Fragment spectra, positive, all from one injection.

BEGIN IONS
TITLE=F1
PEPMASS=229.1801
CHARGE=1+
79.055 120 C6H7+
81.071 398 C6H9+
83.086 228 C6H11+
85.065 168 C5H9O+
87.081 85 C5H11O+
93.070 205 C7H9+
95.086 939 C7H11+
97.065 131 C6H9O+
97.102 406 C7H13+
105.070 95 C8H9+
109.102 993 C8H13+
119.086 204 C9H11+
121.101 487 C9H13+
123.117 238 C9H15+
133.101 176 C10H13+
147.117 110 C11H15+
165.164 405 C12H21+
175.148 536 C13H19+
183.174 175 C12H23O+
193.159 81 C13H21O+
211.169 94 C13H23O2+
229.180 999 precursor
END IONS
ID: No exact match. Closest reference: Brassylic acid, O=C(O)CCCCCCCCCCCC(=O)O ([M+H-H2O]+ 227.1642), shifted by +2.0157 (+H2). Ion formula C13H25O3+. Likely change: two more hydrogens (a reduced form). The scaffold is a hypothesis. RT = 552 s

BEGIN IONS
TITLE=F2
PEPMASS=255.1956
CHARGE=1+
83.086 123 C6H11+
95.086 341 C7H11+
107.086 412 C8H11+
109.102 658 C8H13+
111.081 118 C7H11O+
113.060 169 C6H9O2+
121.101 412 C9H13+
123.117 113 C9H15+
135.117 278 C10H15+
137.096 182 C9H13O+
151.112 190 C10H15O+
161.133 251 C12H17+
163.148 105 C12H19+
175.148 115 C13H19+
177.128 132 C12H17O+
177.164 295 C13H21+
179.143 278 C12H19O+
191.180 703 C14H23+
201.164 149 C15H21+
209.118 140
219.175 479 C15H23O+
237.185 999 C15H25O2+
END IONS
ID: The ion is C15H27O3+. RT = 554 s

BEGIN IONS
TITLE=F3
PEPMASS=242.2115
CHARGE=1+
79.055 48 C6H7+
81.071 169 C6H9+
83.086 83 C6H11+
91.055 40 C7H7+
93.070 76 C7H9+
95.050 101 C6H7O+
95.086 250 C7H11+
96.053 54
105.070 43 C8H9+
107.086 52 C8H11+
109.102 154 C8H13+
111.081 34 C7H11O+
119.086 63 C9H11+
133.101 86 C10H13+
147.117 53 C11H15+
149.133 33 C11H17+
166.131 86
175.148 150 C13H19+
193.159 48 C13H21O+
210.185 264 C13H24NO+
225.185 110 C14H25O2+
242.212 999 precursor
END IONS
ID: The ion is C14H28NO2+. RT = 562 s

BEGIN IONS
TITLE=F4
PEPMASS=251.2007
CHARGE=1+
81.071 190 C6H9+
83.086 60 C6H11+
91.055 62 C7H7+
93.071 147 C7H9+
95.086 235 C7H11+
97.065 155 C6H9O+
105.070 59 C8H9+
107.086 148 C8H11+
109.102 170 C8H13+
111.081 72 C7H11O+
119.086 105 C9H11+
121.102 87 C9H13+
123.117 56 C9H15+
133.101 73 C10H13+
135.117 166 C10H15+
145.101 79
147.117 57 C11H15+
159.117 74
163.075 63
175.149 167 C13H19+
205.123 56
251.201 999 precursor
END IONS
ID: The ion is C16H27O2+. RT = 570 s

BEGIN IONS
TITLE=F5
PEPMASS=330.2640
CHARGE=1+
81.070 257 C6H9+
83.086 183 C6H11+
95.086 458 C7H11+
107.086 133 C8H11+
109.102 437 C8H13+
119.086 133 C9H11+
121.102 273 C9H13+
123.117 349 C9H15+
133.102 274 C10H13+
135.117 571 C10H15+
149.133 197 C11H17+
153.128 138 C10H17O+
169.122 136 C10H17O2+
187.133 382 C10H19O3+
217.144 149 C11H21O4+
231.211 230 C17H27+
235.206 192 C16H27O+
249.222 239 C17H29O+
259.207 164 C18H27O+
277.217 472 C18H29O2+
295.227 999 C18H31O3+
312.327 200
END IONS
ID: C18H36NO4+; most likely C18H32O4 as [M+NH4]+. No structure assigned. RT = 571 s

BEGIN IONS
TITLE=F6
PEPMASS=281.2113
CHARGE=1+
79.055 120 C6H7+
81.071 263 C6H9+
83.086 79 C6H11+
91.055 71 C7H7+
93.071 184 C7H9+
95.050 516 C6H7O+
95.086 273 C7H11+
97.065 165 C6H9O+
105.071 92 C8H9+
107.086 189 C8H11+
109.102 96 C8H13+
119.086 91 C9H11+
121.101 245 C9H13+
123.080 65 C8H11O+
131.086 69 C10H11+
133.101 89 C10H13+
135.117 92 C10H15+
147.117 99 C11H15+
187.148 70
221.190 185
263.201 999 C17H27O2+
281.211 541 precursor
END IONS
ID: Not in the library, but it fragments like 8-[3-oxo-2-[(E)-pent-2-enyl]cyclopenten-1-yl]octanoic acid (CCC=CCC1=C(CCCCCCCC(=O)O)CCC1=O) offset by -12.0000 = -C. That gives C17H28O3 ([M+H]+). The link is tentative. RT = 575 s

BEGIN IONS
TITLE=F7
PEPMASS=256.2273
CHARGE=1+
79.055 165 C6H7+
81.071 729 C6H9+
83.086 391 C6H11+
93.070 167 C7H9+
95.086 999 C7H11+
97.102 671 C7H13+
107.086 149 C8H11+
109.102 482 C8H13+
111.117 221 C8H15+
119.086 123 C9H11+
121.102 370 C9H13+
123.117 245 C9H15+
133.101 206 C10H13+
137.133 130 C10H17+
139.112 145 C9H15O+
147.117 277
151.112 166
161.133 142 C12H17+
203.180 485 C15H23+
221.190 253 C15H25O+
238.189 169
256.228 179 precursor
END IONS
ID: The ion is C15H30NO2+. RT = 575 s

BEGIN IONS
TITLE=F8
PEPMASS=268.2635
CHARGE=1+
78.024 44
81.070 83 C6H9+
83.086 72 C6H11+
85.102 41 C6H13+
95.086 116 C7H11+
97.102 56 C7H13+
107.086 57 C8H11+
109.102 64 C8H13+
119.086 47 C9H11+
123.117 51 C9H15+
135.118 49 C10H15+
170.038 67
268.263 999 precursor
END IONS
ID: Best ion formula, uncertain: C17H34NO+. RT = 577 s

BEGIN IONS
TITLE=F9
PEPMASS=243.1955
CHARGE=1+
79.055 63 C6H7+
81.071 580 C6H9+
83.086 496 C6H11+
93.070 95 C7H9+
95.086 999 C7H11+
97.102 387 C7H13+
107.086 147 C8H11+
109.102 713 C8H13+
111.081 81 C7H11O+
115.112 58 C7H15O+
121.101 58 C9H13+
123.117 354 C9H15+
133.101 118 C10H13+
137.133 62 C10H17+
147.117 99 C11H15+
149.133 73 C11H17+
179.179 238 C13H23+
189.164 305 C14H21+
197.190 69 C13H25O+
207.174 61 C14H23O+
225.185 86 C14H25O2+
243.196 759 precursor
END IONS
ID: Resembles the [M+H-H2O]+ spectrum of Brassylic acid (O=C(O)CCCCCCCCCCCC(=O)O, m/z 227.1642); the precursor differs by +CH4. That gives C14H27O3+. Treat the relationship as a lead only. RT = 577 s

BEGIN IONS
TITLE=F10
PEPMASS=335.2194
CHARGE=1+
89.060 16
107.086 16 C8H11+
109.019 12
123.080 13 C8H11O+
149.096 16 C10H13O+
201.164 29 C15H21+
211.112 15
215.106 17
229.122 19
247.094 17
247.204 173 C15H28NaO+
273.219 31 C17H30NaO+
289.144 18
317.140 17
317.210 153 C18H30NaO3+
335.219 999 precursor
END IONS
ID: C18H32NaO4+; most likely C18H32O4 as [M+Na]+. No structure assigned. RT = 578 s

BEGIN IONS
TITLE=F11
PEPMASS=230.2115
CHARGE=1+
81.071 124 C6H9+
93.071 43 C7H9+
95.086 138 C7H11+
107.086 56 C8H11+
109.102 52 C8H13+
121.101 77 C9H13+
135.117 68 C10H15+
177.164 98 C13H21+
202.217 306 C12H28NO+
212.201 114 C13H26NO+
213.185 999 C13H25O2+
230.211 204 precursor
END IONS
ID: The ion is C13H28NO2+. Likely class: Organooxygen compounds. RT = 578 s

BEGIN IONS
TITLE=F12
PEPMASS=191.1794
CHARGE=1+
79.055 57 C6H7+
83.086 153 C6H11+
91.055 158 C7H7+
93.070 248 C7H9+
95.086 49 C7H11+
105.070 142 C8H9+
107.086 458 C8H11+
119.086 334 C9H11+
120.094 50
121.102 323 C9H13+
133.101 82 C10H13+
135.117 999 C10H15+
137.096 41
149.133 93 C11H17+
191.180 171 precursor
END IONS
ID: The ion is C14H23+. May be an in-source fragment. RT = 579 s

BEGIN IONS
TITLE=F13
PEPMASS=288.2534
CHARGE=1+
88.076 541 C4H10NO+
106.087 999 C4H12NO2+
227.201 248 C14H27O2+
270.280 53
288.254 168 precursor
END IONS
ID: Level 2: Lauryl diethanolamide | C16H33NO3 | [M+H]+ | CCCCCCCCCCCC(=O)N(CCO)CCO Chain, branch and double-bond positions are not determined. Belongs to Fatty Acyls. RT = 581 s

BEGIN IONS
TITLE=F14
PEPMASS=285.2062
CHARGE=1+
79.055 171 C6H7+
81.071 241 C6H9+
83.086 170 C6H11+
91.055 131 C7H7+
93.070 302 C7H9+
95.086 244 C7H11+
97.102 203 C7H13+
107.086 261 C8H11+
109.102 175 C8H13+
119.086 245 C9H11+
121.101 487 C9H13+
133.101 309 C10H13+
135.117 211 C10H15+
137.096 149 C9H13O+
147.117 390 C11H15+
203.180 487 C15H23+
213.164 192 C16H21+
221.190 272
231.175 128 C16H23O+
249.185 999 C16H25O2+
267.196 183 C16H27O3+
285.206 997 precursor
END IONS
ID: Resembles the [M+H-H2O]+ spectrum of FA 18:2;O3 (m/z 311.2217); the precursor differs by -C2H2. That gives C16H29O4+. The formula is firmer than the structure. RT = 584 s

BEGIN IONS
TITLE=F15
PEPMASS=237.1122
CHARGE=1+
97.065 51 C6H9O+
147.117 94 C11H15+
149.023 474 C8H5O3+
163.039 999 C9H7O3+
201.164 54
END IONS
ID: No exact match. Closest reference: Dibutyl phthalate, CCCCOC(=O)c1ccccc1C(=O)OCCCC ([M+H]+ 279.1591), shifted by -42.0470 (-C3H6). Formula C13H16O4, [M+H]+. The formula is firmer than the structure. RT = 585 s

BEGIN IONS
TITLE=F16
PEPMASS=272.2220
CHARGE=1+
81.070 41 C6H9+
95.086 48 C7H11+
99.081 47 C6H11O+
107.086 51 C8H11+
109.102 70 C8H13+
121.102 98 C9H13+
123.081 151 C8H11O+
133.101 196 C10H13+
135.117 54 C10H15+
147.117 65 C11H15+
149.133 48 C11H17+
153.127 51 C10H17O+
159.117 60 C12H15+
191.180 76 C14H23+
201.164 154 C15H21+
219.174 220 C15H23O+
237.185 999 C15H25O2+
254.248 48
255.196 330 C15H27O3+
END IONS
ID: C15H30NO3+; most likely C15H26O3 as [M+NH4]+. No structure assigned. RT = 587 s

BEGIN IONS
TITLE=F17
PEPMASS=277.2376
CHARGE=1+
85.102 228 C6H13+
89.060 999
107.071 45 C4H11O3+
133.086 184
151.097 237 C6H15O4+
END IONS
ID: The ion is C15H33O4+. Likely class: Organooxygen compounds. RT = 600 s

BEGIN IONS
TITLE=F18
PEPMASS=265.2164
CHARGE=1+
81.071 262 C6H9+
83.086 123 C6H11+
85.065 88 C5H9O+
93.070 158 C7H9+
95.086 311 C7H11+
97.065 131 C6H9O+
105.070 98 C8H9+
107.086 135 C8H11+
109.102 234 C8H13+
111.081 118 C7H11O+
119.086 169 C9H11+
121.102 263 C9H13+
131.086 88 C10H11+
133.102 122 C10H13+
135.117 150 C10H15+
147.117 186 C11H15+
149.133 85 C11H17+
159.117 138
163.148 93 C12H19+
175.148 163 C13H19+
247.207 118 C17H27O+
265.217 999 precursor
END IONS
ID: The ion is C17H29O2+. RT = 600 s

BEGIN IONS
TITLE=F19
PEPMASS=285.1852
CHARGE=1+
80.949 231
81.071 226 C6H9+
85.066 999 C5H9O+
93.070 89 C7H9+
95.086 247 C7H11+
109.102 211 C8H13+
119.086 100 C9H11+
123.080 124 C8H11O+
133.102 134 C10H13+
135.117 97 C10H15+
155.086 114 C12H11+
175.149 166 C13H19+
193.159 183 C13H21O+
197.134 89 C15H17+
207.118 87 C16H15+
207.174 135
211.170 173
221.154 176 C14H21O2+
225.128 653 C16H17O+
235.170 383 C15H23O2+
267.174 158 C19H23O+
285.184 94 precursor
END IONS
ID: The ion is C19H25O2+. RT = 604 s

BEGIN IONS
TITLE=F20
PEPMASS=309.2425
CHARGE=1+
79.055 154 C6H7+
81.070 271 C6H9+
83.086 98 C6H11+
85.066 78 C5H9O+
93.071 163 C7H9+
95.050 113 C6H7O+
95.086 328 C7H11+
97.065 84 C6H9O+
105.071 85 C8H9+
107.086 214 C8H11+
109.065 153 C7H9O+
109.102 234 C8H13+
119.086 107 C9H11+
121.102 200 C9H13+
123.081 131 C8H11O+
123.117 109 C9H15+
133.102 111 C10H13+
135.117 221 C10H15+
193.123 143 C12H17O2+
235.206 91 C16H27O+
291.232 999 C19H31O2+
309.242 932 precursor
END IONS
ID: The ion is C19H33O3+. RT = 611 s

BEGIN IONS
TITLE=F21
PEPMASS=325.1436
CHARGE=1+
167.086 298 C13H11+
179.086 49 C14H11+
195.081 335 C14H11O+
223.076 863 C15H11O2+
233.060 193
251.070 999 C16H11O3+
279.102 136 C18H15O3+
END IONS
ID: The ion is C20H21O4+. RT = 613 s

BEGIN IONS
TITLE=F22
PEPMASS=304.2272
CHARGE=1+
85.065 999 C5H9O+
91.055 94 C7H7+
169.101 175
183.117 46
209.133 280 C16H17+
211.148 215 C16H19+
212.238 56
225.164 97 C17H21+
227.180 74 C17H23+
251.180 579 C19H23+
269.190 438 C19H25O+
287.201 44 C19H27O2+
END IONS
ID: The ion is C19H30NO2+. RT = 614 s

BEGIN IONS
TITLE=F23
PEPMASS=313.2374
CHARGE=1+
79.055 169 C6H7+
81.071 412 C6H9+
83.086 215 C6H11+
91.055 181 C7H7+
93.071 229 C7H9+
95.086 457 C7H11+
97.102 195 C7H13+
107.086 210 C8H11+
109.102 318 C8H13+
119.086 128 C9H11+
121.101 462 C9H13+
123.117 150 C9H15+
133.101 233 C10H13+
135.117 315 C10H15+
147.117 169 C11H15+
149.133 172 C11H17+
161.133 144 C12H17+
231.211 210 C17H27+
249.222 221
277.216 999 C18H29O2+
295.227 198 C18H31O3+
313.237 740 precursor
END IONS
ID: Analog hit: FA 18:2;O3 | [M+H-H2O]+ | delta +2.0157 | +H2. That gives C18H33O4+. Probably two more hydrogens (a reduced form); the site is not known. Treat the relationship as a lead only. RT = 616 s

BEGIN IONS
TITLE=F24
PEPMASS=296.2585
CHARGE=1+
79.055 214 C6H7+
81.071 825 C6H9+
83.086 320 C6H11+
93.070 464 C7H9+
95.086 663 C7H11+
97.102 184 C7H13+
107.086 382 C8H11+
109.102 436 C8H13+
121.102 581 C9H13+
123.117 270 C9H15+
131.086 144 C10H11+
135.117 476 C10H15+
141.128 614 C9H17O+
149.133 167 C11H17+
153.128 660 C10H17O+
183.138 298 C11H19O2+
233.227 163 C17H29+
243.211 239 C18H27+
251.237 154 C17H31O+
261.222 402 C18H29O+
279.232 999 C18H31O2+
296.259 286 precursor
END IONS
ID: The ion is C18H34NO2+. RT = 617 s

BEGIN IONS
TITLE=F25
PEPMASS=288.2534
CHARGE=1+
81.070 93 C6H9+
83.086 54 C6H11+
85.065 35 C5H9O+
95.086 120 C7H11+
97.102 54 C7H13+
102.056 284 C4H8NO2+
103.039 84 C4H7O3+
109.101 73 C8H13+
113.060 98 C6H9O2+
120.066 74 C4H10NO3+
121.101 39 C9H13+
141.055 52
141.128 58 C9H17O+
148.113 169 C10H14N+
159.065 150
212.238 355 C14H30N+
217.194 48
230.248 561 C14H32NO+
242.248 41 C15H32NO+
270.243 412 C16H32NO2+
271.227 122 C16H31O3+
288.253 999 precursor
END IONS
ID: The ion is C16H34NO3+. RT = 618 s

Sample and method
Instrument: Q Exactive
Study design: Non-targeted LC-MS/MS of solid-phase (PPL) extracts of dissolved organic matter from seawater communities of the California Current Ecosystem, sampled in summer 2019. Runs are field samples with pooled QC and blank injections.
Run type: blank
Dataset: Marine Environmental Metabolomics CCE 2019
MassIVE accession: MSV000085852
